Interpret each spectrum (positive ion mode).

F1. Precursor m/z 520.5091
517.3660 (0.079)
389.1494 (0.049)
282.2766 (0.153) = C18H36NO+
265.2699 (0.231)
264.3226 (0.056)
264.2684 (1.000) = C18H34N+
253.2703 (0.119)
252.2680 (0.145) = C17H34N+
217.9299 (0.049)
137.1244 (0.057)
132.1029 (0.047)
109.0750 (0.057)
95.0977 (0.052)
95.0810 (0.049)
Call: Cer 18:1;O2/16:0, C34H67NO3, [M+H-H2O]+; ceramide by its class-specific fragments. Double-bond positions are not determined. Elutes at 12.6 min.

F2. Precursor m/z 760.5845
758.5801 (0.113)
647.7171 (0.048)
497.6575 (0.048)
493.8865 (0.043)
431.1436 (0.043)
270.9463 (0.047)
246.9802 (0.048)
219.2196 (0.043)
185.0724 (0.126)
184.0715 (1.000)
183.9135 (0.043)
129.0407 (0.042)
109.1017 (0.053) = C8H13+
86.0937 (0.047)
Call: Fragments are those of a phosphatidylcholine. Mass fits PC 34:1, C42H82NO8P, as [M+H]+. Elutes at 13.4 min.

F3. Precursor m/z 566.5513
564.6215 (0.056)
527.8082 (0.065)
310.3083 (0.213) = C20H40NO+
292.2939 (0.068)
284.2893 (0.084)
283.2813 (0.060)
282.2791 (0.272) = C18H36NO+
281.2911 (0.107)
265.2697 (0.329)
264.2679 (1.000) = C18H34N+
253.2719 (0.075)
252.2656 (0.278) = C17H34N+
237.2410 (0.104)
148.0043 (0.053)
Call: Lipid: Cer 18:1;O2/18:0 (C36H71NO3, [M+H]+). Elutes at 11.1 min.

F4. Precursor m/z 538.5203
536.6063 (0.055)
503.4838 (0.054) = C34H63O2+ loss of H2O + NH3
417.3787 (0.054)
283.2733 (0.056)
282.2805 (0.351) = C18H36NO+
281.3015 (0.066)
276.1244 (0.054)
265.2706 (0.171)
264.2681 (1.000) = C18H34N+
252.2673 (0.182) = C17H34N+
199.0927 (0.054)
124.0807 (0.063)
120.8885 (0.058)
87.9761 (0.062)
Call: Head-group and chain ions give ceramide: Cer 18:1;O2/16:0, C34H67NO3, [M+H]+. Double-bond positions are not determined. Elutes at 12.5 min.

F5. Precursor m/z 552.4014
550.6263 (0.175)
550.3451 (0.272)
549.3397 (0.364)
437.2116 (0.154)
413.3931 (0.102)
412.3848 (0.469)
411.3829 (1.000) = C26H51O3+
380.3848 (0.221) = C25H50NO+
265.2713 (0.233)
264.2688 (0.310) = C18H34N+
225.0774 (0.098)
186.0819 (0.155)
173.0199 (0.104) = C3H10O6P+
139.0741 (0.121) = C8H11O2+
Call: [M+H]+ of LPE 23:0, C28H58NO7P (rule-based lipid annotation). Elutes at 9.3 min.

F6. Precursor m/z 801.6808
661.6099 (0.105)
660.6021 (0.069) = C39H83NO4P+
659.5919 (0.117)
644.4377 (0.057)
641.6703 (0.057)
605.1450 (0.054)
577.5107 (0.108)
460.1917 (0.069)
264.2671 (0.081) = C18H34N+
185.0691 (0.089)
184.0715 (1.000)
141.8209 (0.061)
128.0422 (0.064)
121.0997 (0.068) = C9H13+
Call: Fragments are those of a sphingomyelin. Mass fits SM 41:1;O2, C46H93N2O6P, as [M+H]+. Only the total of carbons and double bonds is known. Elutes at 13.4 min.

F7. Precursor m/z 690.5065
687.4734 (0.102)
550.4929 (0.343) = C31H69NO4P+
549.4878 (0.376) = C35H65O4+
347.1497 (0.075)
252.2627 (0.074)
251.1872 (0.073)
239.2362 (0.109) = C16H31O+
237.2218 (0.107) = C16H29O+
208.1005 (0.076)
184.0714 (1.000)
183.8407 (0.074)
183.1406 (0.073)
107.0948 (0.075)
95.0807 (0.141)
Call: Composition C37H73NO8P+; not identified further. Elutes at 8.8 min.

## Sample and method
Study organism: Homo sapiens
MS platform: maXis
Preparation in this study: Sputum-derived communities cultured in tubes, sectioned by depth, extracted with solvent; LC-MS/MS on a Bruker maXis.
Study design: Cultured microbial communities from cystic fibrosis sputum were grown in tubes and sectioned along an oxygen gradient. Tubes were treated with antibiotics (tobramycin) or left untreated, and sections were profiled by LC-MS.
Material: sputum culture section
Treatment: untreated
Title: 3D WinCF Tubes
Keywords: cystic fibrosis
Repository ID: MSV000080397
